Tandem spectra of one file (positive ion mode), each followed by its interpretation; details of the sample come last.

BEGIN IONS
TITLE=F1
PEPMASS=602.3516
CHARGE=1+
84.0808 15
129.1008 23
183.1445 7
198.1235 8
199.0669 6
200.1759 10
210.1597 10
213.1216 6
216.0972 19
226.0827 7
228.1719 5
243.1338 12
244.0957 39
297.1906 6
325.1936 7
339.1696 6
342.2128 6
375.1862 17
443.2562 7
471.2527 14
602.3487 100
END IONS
Ion C26H48N7O9+, likely [M+H]+ of C26H47N7O9; structure open. Likely class: Carboxylic acids and derivatives. Confidence 0.96. Retention 1.3 min.
Ranked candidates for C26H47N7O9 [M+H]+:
- 0.09 CC(C)CC(NC(=O)C(CCC(=O)O)NC(=O)C(CC(N)=O)NC(=O)C(NC(=O)C(N)CCCCN)C(C)C)C(=O)O (in silico)
- 0.04 CCC(C)C(NC(=O)C(CCC(=O)O)NC(=O)C(CC(N)=O)NC(=O)C(NC(=O)C(N)CCCCN)C(C)C)C(=O)O (in silico)
- 0.87 other
Assigned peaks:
- 84.0808: C5H10N+
- 129.1008: C6H13N2O+
- 198.1235: C9H16N3O2+
- 200.1759: C10H22N3O+
- 210.1597: C11H20N3O+
- 213.1216: C10H17N2O3+
- 226.0827: C10H8N7+
- 244.0957: C14H14NO3+
- 375.1862: C15H27N4O7+
- 471.2527: C20H35N6O7+
- 602.3487: C26H48N7O9+ precursor

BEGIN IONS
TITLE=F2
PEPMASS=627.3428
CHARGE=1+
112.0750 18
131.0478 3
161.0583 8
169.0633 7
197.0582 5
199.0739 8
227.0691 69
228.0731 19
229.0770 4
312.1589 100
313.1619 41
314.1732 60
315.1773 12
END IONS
Ion formula C38H47N2O6+; adduct and structure open. Likely class: Benzodioxoles. Confidence 0.94. Retention 6.5 min.
Assigned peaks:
- 112.0750: C6H10NO+
- 161.0583: C10H9O2+
- 169.0633: C12H9O+
- 197.0582: C13H9O2+
- 199.0739: C13H11O2+
- 227.0691: C14H11O3+
- 312.1589: C19H22NO3+
- 314.1732: C19H24NO3+

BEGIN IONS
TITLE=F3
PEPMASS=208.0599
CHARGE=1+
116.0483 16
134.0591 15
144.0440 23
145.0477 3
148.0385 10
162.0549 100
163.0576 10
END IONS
Ion C10H10NO4+, likely [M+H]+ of C10H9NO4; structure open. Likely class: Indoles and derivatives. Confidence 1.00. Retention 1.7 min.
Ranked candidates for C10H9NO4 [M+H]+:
- 0.14 2-(7-hydroxy-2-oxo-1,3-dihydroindol-3-yl)acetic acid, O=C(O)CC1C(=O)Nc2c(O)cccc21
- 0.05 2-(6-hydroxy-2-oxo-1,3-dihydroindol-3-yl)acetic acid, O=C(O)CC1C(=O)Nc2cc(O)ccc21
- 0.03 2-(5-hydroxy-2-oxo-1,3-dihydroindol-3-yl)acetic acid, O=C(O)CC1C(=O)Nc2ccc(O)cc21 (in silico)
- 0.78 other
Assigned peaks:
- 116.0483: C8H6N+
- 134.0591: C8H8NO+
- 144.0440: C9H6NO+
- 148.0385: C8H6NO2+
- 162.0549: C9H8NO2+

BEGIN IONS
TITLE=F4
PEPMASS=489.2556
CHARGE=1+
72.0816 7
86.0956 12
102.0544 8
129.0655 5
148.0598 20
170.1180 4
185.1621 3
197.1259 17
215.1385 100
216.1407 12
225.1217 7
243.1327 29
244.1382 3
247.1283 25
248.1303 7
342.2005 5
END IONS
Ion C21H37N4O9+, likely [M+H]+ of C21H36N4O9; structure open. Likely class: Polypeptides. Confidence 0.96. Retention 1.7 min.
Ranked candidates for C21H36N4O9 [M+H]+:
- 0.06 CC(C)CC(NC(=O)C(N)CCC(=O)O)C(=O)NC(C(=O)NC(CCC(=O)O)C(=O)O)C(C)C (in silico)
- 0.04 CCC(C)C(NC(=O)C(N)CCC(=O)O)C(=O)NC(C(=O)NC(CCC(=O)O)C(=O)O)C(C)C (in silico)
- 0.90 other
Assigned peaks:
- 86.0956: C5H12N+
- 102.0544: C4H8NO2+
- 129.0655: C5H9N2O2+
- 148.0598: C5H10NO4+
- 215.1385: C10H19N2O3+
- 225.1217: C11H17N2O3+
- 243.1327: C11H19N2O4+
- 247.1283: C10H19N2O5+
- 342.2005: C16H28N3O5+

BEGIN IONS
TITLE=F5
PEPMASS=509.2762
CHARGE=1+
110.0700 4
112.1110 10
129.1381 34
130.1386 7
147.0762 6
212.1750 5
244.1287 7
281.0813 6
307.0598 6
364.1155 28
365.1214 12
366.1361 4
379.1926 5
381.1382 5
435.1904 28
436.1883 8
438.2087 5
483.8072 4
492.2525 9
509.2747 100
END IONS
Ion C28H37N4O5+, likely [M+H]+ of C28H36N4O5; structure open. Confidence 0.91. Retention 1.3 min.
Assigned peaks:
- 110.0700: C5H8N3+
- 112.1110: C7H14N+
- 129.1381: C7H17N2+
- 147.0762: C5H11N2O3+
- 212.1750: C11H22N3O+
- 244.1287: C10H18N3O4+
- 281.0813: C17H13O4+
- 307.0598: C18H11O5+
- 364.1155: C21H18NO5+
- 379.1926: C27H25NO+•
- 435.1904: C25H27N2O5+
- 509.2747: C28H37N4O5+ precursor

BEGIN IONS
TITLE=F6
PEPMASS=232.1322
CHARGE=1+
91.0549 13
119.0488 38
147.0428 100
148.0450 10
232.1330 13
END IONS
Ion formula C14H18NO2+; adduct and structure open. Likely class: Cinnamic acids and derivatives. Confidence 1.00. Retention 4.8 min.
Assigned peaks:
- 119.0488: C8H7O+
- 147.0428: C9H7O2+
- 232.1330: C14H18NO2+ precursor

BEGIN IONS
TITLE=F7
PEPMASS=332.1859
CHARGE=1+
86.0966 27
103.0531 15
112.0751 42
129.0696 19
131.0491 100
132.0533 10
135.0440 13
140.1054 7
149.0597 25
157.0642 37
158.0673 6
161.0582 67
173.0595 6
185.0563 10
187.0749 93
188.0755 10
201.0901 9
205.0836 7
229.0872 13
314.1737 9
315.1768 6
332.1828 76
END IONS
Ion formula C19H26NO4+; adduct and structure open. Likely class: Benzodioxoles. Confidence 0.99. Retention 5.8 min.
Assigned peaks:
- 86.0966: C5H12N+
- 103.0531: C8H7+
- 112.0751: C6H10NO+
- 129.0696: C10H9+
- 131.0491: C9H7O+
- 135.0440: C8H7O2+
- 140.1054: C8H14NO+
- 149.0597: C9H9O2+
- 157.0642: C11H9O+
- 161.0582: C10H9O2+
- 173.0595: C11H9O2+
- 187.0749: C12H11O2+
- 201.0901: C13H13O2+
- 314.1737: C19H24NO3+
- 332.1828: C19H26NO4+ precursor

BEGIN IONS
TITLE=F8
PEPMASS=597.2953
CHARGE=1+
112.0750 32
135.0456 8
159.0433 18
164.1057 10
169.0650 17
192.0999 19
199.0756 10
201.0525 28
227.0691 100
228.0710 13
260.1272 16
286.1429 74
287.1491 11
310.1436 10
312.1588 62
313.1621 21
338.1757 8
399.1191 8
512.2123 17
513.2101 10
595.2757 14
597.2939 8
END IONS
Ion C36H41N2O6+, likely [M+H]+ of C36H40N2O6; structure open. Likely class: Benzodioxoles. Confidence 0.98. Retention 7.3 min.
Ranked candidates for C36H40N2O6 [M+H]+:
- 0.07 O=C(C1C=CC(C=Cc2ccc3c(c2)OCO3)C(C=Cc2ccc3c(c2)OCO3)C1C(=O)N1CCCCC1)N1CCCCC1
- 0.05 Pipercyclobutanamide B, O=C(C=CC1C(C=CC=Cc2ccc3c(c2)OCO3)C(C(=O)N2CCCCC2)C1c1ccc2c(c1)OCO2)N1CCCCC1
- 0.04 O=C(C=CC1C(C=Cc2ccc3c(c2)OCO3)C(C=Cc2ccc3c(c2)OCO3)C1C(=O)N1CCCCC1)N1CCCCC1
- 0.04 O=C(C=CC1C(C=Cc2ccc3c(c2)OCO3)C(C=CC(=O)N2CCCCC2)C1c1ccc2c(c1)OCO2)N1CCCCC1 (in silico)
- 0.80 other
Assigned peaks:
- 112.0750: C6H10NO+
- 159.0433: C10H7O2+
- 164.1057: C10H14NO+
- 169.0650: C12H9O+
- 199.0756: C13H11O2+
- 227.0691: C14H11O3+
- 260.1272: C15H18NO3+
- 286.1429: C17H20NO3+
- 310.1436: C19H20NO3+
- 312.1588: C19H22NO3+
- 399.1191: C25H19O5+
- 513.2101: C31H31NO6+•
- 597.2939: C36H41N2O6+ precursor

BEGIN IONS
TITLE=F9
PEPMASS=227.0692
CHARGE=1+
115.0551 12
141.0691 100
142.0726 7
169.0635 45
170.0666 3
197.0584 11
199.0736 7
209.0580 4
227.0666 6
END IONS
Ion formula C14H11O3+; adduct and structure open. Confidence 0.99. Retention 6.5 min.
Assigned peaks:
- 141.0691: C11H9+
- 169.0635: C12H9O+
- 197.0584: C13H9O2+
- 199.0736: C13H11O2+
- 227.0666: C14H11O3+ precursor

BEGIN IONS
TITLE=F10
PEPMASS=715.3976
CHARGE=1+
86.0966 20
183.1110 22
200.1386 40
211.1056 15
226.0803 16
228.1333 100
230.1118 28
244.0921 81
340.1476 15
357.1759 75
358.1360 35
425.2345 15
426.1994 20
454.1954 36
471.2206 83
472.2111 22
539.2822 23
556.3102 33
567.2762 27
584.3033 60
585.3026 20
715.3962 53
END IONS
Ion C31H55N8O11+, likely [M+H]+ of C31H54N8O11; structure open. Confidence 0.98. Retention 3.9 min.
Assigned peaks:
- 86.0966: C5H12N+
- 200.1386: C9H18N3O2+
- 226.0803: C9H12N3O4+
- 228.1333: C10H18N3O3+
- 230.1118: C9H16N3O4+
- 426.1994: C20H30N2O8+•
- 454.1954: C21H30N2O9+•
- 472.2111: C18H30N7O8+
- 715.3962: C31H55N8O11+ precursor

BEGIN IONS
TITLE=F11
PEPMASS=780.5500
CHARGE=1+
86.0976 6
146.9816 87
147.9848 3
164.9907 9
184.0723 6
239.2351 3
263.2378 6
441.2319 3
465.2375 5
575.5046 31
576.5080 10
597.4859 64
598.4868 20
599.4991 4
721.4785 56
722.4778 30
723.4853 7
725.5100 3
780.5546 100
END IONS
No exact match. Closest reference: PC 34:1 ([M+Na]+ 782.5670), shifted by -2.0157 (-H2). Ion C42H80NNaO8P+, neutral C42H80NO8P. Likely change: two fewer hydrogens (one more ring or double bond). Treat the relationship as a lead only. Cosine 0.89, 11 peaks. Retention 11.6 min.
Assigned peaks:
- 146.9816: C2H5NaO4P+
- 465.2375: C23H39NaO6P+
- 721.4785: C39H71NaO8P+
- 780.5546: C42H80NNaO8P+ precursor

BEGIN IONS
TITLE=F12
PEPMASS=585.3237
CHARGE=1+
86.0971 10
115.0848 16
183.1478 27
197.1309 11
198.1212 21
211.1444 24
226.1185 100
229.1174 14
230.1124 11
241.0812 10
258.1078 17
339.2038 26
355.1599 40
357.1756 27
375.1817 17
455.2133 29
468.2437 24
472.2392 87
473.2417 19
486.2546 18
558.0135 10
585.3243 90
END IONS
Ion C26H45N6O9+, likely [M+H]+ of C26H44N6O9; structure open. Confidence 0.99. Retention 3.3 min.
Ranked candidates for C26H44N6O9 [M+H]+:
- 0.11 CC(C)CC(N)C(=O)N1CCCC1C(=O)NC(CCC(N)=O)C(=O)NC(CCC(=O)O)C(=O)NC(C(=O)O)C(C)C (in silico)
- 0.06 CCC(C)C(N)C(=O)N1CCCC1C(=O)NC(CCC(N)=O)C(=O)NC(CCC(=O)O)C(=O)NC(C(=O)O)C(C)C (in silico)
- 0.83 other
Assigned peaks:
- 86.0971: C5H12N+
- 183.1478: C10H19N2O+
- 197.1309: C15H17+
- 198.1212: C7H14N6O+•
- 211.1444: C11H19N2O2+
- 226.1185: C10H16N3O3+
- 230.1124: C9H16N3O4+
- 258.1078: C10H16N3O5+
- 339.2038: C18H29NO5+•
- 355.1599: C15H23N4O6+
- 357.1756: C15H25N4O6+
- 375.1817: C10H27N6O9+
- 468.2437: C21H34N5O7+
- 472.2392: C20H34N5O8+
- 486.2546: C21H36N5O8+
- 585.3243: C26H45N6O9+ precursor

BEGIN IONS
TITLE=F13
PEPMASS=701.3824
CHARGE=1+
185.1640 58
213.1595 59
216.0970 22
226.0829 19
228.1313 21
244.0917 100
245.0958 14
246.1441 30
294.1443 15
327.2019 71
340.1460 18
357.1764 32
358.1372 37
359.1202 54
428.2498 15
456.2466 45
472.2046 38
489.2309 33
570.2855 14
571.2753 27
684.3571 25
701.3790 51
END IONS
Ion C30H53N8O11+, likely [M+H]+ of C30H52N8O11; structure open. Likely class: Carboxylic acids and derivatives. Confidence 0.98. Retention 3.5 min.
Assigned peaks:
- 185.1640: C10H21N2O+
- 213.1595: C11H21N2O2+
- 226.0829: C10H8N7+
- 228.1313: C8H16N6O2+•
- 340.1460: C10H22N5O8+
- 358.1372: C18H20N3O5+
- 472.2046: C19H30N5O9+
- 684.3571: C30H50N7O11+
- 701.3790: C30H53N8O11+ precursor

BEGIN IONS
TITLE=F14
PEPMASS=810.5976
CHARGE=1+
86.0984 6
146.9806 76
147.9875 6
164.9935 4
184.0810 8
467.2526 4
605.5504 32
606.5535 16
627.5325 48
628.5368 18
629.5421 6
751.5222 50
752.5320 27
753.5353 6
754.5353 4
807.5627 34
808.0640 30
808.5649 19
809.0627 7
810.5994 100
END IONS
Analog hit: PC 34:1 | [M+Na]+ | delta +28.0313 | +C2H4. That gives C44H86NO8P ([M+Na]+). The scaffold is a hypothesis. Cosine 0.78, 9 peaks. Retention 11.4 min.
Assigned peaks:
- 146.9806: C2H5NaO4P+
- 467.2526: C23H41NaO6P+
- 751.5222: C41H77NaO8P+
- 810.5994: C44H86NNaO8P+ precursor

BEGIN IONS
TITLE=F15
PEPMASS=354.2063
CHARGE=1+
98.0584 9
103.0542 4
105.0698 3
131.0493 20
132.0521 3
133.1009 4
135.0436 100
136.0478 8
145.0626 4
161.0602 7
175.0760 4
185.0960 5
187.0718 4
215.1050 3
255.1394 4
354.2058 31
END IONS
Ion formula C22H28NO3+; adduct and structure open. Likely class: Benzodioxoles. Confidence 1.00. Retention 7.3 min.
Assigned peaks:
- 103.0542: C8H7+
- 131.0493: C9H7O+
- 135.0436: C8H7O2+
- 185.0960: C13H13O+
- 354.2058: C22H28NO3+ precursor

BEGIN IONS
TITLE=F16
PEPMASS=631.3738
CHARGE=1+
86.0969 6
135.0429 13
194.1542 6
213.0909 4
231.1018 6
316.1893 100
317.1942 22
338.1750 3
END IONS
Ion formula C38H51N2O6+; adduct and structure open. Confidence 0.95. Retention 6.7 min.
Assigned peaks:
- 86.0969: C5H12N+
- 135.0429: C8H7O2+
- 194.1542: C12H20NO+
- 213.0909: C14H13O2+
- 231.1018: C14H15O3+
- 316.1893: C19H26NO3+

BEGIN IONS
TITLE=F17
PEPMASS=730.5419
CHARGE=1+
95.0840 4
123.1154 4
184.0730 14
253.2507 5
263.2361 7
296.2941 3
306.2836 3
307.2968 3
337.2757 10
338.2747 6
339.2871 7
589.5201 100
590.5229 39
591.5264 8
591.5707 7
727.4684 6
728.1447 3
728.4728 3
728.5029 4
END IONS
Ion formula C40H77NO8P+; adduct and structure open. Likely class: Glycerophospholipids. Confidence 1.00. Retention 10.3 min.
Assigned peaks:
- 184.0730: C5H15NO4P+
- 253.2507: C17H33O+
- 263.2361: C18H31O+
- 339.2871: C21H39O3+
- 589.5201: C38H69O4+
- 591.5707: C39H75O3+

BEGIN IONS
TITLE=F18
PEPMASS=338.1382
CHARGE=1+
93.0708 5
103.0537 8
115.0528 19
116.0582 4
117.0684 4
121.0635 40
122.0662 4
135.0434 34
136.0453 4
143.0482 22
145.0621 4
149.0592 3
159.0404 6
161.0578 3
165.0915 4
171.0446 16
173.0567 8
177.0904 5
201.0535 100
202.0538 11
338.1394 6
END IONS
Ion formula C20H20NO4+; adduct and structure open. Likely class: Benzodioxoles. Confidence 1.00. Retention 5.5 min.
Assigned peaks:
- 103.0537: C8H7+
- 115.0528: C9H7+
- 121.0635: C8H9O+
- 135.0434: C8H7O2+
- 143.0482: C10H7O+
- 177.0904: C11H13O2+
- 201.0535: C12H9O3+
- 338.1394: C20H20NO4+ precursor

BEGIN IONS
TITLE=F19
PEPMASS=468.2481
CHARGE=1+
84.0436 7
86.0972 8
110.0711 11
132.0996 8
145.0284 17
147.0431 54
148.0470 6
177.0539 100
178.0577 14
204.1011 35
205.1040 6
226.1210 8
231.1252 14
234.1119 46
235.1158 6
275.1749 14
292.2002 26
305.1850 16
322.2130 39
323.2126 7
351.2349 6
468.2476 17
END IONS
Ion formula C26H34N3O5+; adduct and structure open. Likely class: Cinnamic acids and derivatives. Confidence 1.00. Retention 3.9 min.
Assigned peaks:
- 84.0436: C4H6NO+
- 110.0711: C5H8N3+
- 145.0284: C9H5O2+
- 147.0431: C9H7O2+
- 177.0539: C10H9O3+
- 204.1011: C12H14NO2+
- 226.1210: C15H16NO+
- 231.1252: C14H17NO2+•
- 234.1119: C13H16NO3+
- 275.1749: C16H23N2O2+
- 292.2002: C16H26N3O2+
- 305.1850: C17H25N2O3+
- 468.2476: C26H34N3O5+ precursor

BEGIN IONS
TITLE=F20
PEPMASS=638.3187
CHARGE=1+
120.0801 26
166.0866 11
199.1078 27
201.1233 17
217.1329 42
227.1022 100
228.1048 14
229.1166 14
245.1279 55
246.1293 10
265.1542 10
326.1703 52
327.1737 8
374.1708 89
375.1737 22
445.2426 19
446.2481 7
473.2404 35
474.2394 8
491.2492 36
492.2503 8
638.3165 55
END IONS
Ion C33H44N5O8+, likely [M+H]+ of C33H43N5O8; structure open. Confidence 1.00. Retention 4.3 min.
Ranked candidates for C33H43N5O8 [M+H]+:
- 0.22 CC(C)C(NC(=O)C(CCC(=O)O)NC(=O)C1CCCN1C(=O)C(N)Cc1ccccc1)C(=O)NC(Cc1ccccc1)C(=O)O (in silico)
- 0.78 other
Assigned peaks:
- 120.0801: C8H10N+
- 199.1078: C9H15N2O3+
- 201.1233: C9H17N2O3+
- 217.1329: C13H17N2O+
- 227.1022: C10H15N2O4+
- 229.1166: C10H17N2O4+
- 245.1279: C14H17N2O2+
- 265.1542: C14H21N2O3+
- 326.1703: C15H24N3O5+
- 445.2426: C23H33N4O5+
- 473.2404: C29H33N2O4+
- 638.3165: C33H44N5O8+ precursor

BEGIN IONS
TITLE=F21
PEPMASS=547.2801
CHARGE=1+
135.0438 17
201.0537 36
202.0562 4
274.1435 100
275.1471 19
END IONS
Ion formula C32H39N2O6+; adduct and structure open. Likely class: Benzodioxoles. Confidence 0.98. Retention 5.9 min.
Assigned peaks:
- 135.0438: C8H7O2+
- 201.0537: C12H9O3+
- 274.1435: C16H20NO3+

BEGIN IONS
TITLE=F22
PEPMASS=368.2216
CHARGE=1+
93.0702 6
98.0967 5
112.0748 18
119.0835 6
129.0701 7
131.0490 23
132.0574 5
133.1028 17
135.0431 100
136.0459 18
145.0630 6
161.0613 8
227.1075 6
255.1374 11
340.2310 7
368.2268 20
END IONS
Ion formula C23H30NO3+; adduct and structure open. Likely class: Benzodioxoles. Confidence 0.99. Retention 7.7 min.
Assigned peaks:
- 93.0702: C7H9+
- 98.0967: C6H12N+
- 112.0748: C6H10NO+
- 129.0701: C10H9+
- 131.0490: C9H7O+
- 135.0431: C8H7O2+
- 255.1374: C17H19O2+

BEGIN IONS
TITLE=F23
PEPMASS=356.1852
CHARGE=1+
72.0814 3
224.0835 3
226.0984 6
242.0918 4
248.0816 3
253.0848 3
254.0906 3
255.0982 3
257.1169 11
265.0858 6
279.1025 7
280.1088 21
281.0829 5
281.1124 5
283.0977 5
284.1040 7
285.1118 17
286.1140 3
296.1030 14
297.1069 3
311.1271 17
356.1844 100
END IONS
Ion formula C21H26NO4+; adduct and structure open. Confidence 1.00. Retention 3.3 min.
Assigned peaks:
- 72.0814: C4H10N+
- 224.0835: C15H12O2+•
- 226.0984: C15H14O2+•
- 242.0918: C15H14O3+•
- 253.0848: C16H13O3+
- 257.1169: C16H17O3+
- 280.1088: C18H16O3+•
- 284.1040: C17H16O4+•
- 285.1118: C17H17O4+
- 296.1030: C18H16O4+•
- 311.1271: C19H19O4+
- 356.1844: C21H26NO4+ precursor

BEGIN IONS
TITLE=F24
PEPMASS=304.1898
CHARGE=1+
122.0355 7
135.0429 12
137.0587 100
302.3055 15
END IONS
Ion formula probably C18H26NO3+. Confidence 0.66. Retention 6.4 min.
Assigned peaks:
- 135.0429: C8H7O2+
- 137.0587: C8H9O2+

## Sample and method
Source given for the study: food metagenome
Instrument: maXis
Sample metadata: extract: ethanol; method: C18 RP-UHPLC, Bruker maXis Impact Q-TOF, positive mode LC-MS/MS; material: food and beverage
Study: Global Foodomics dataset 3500
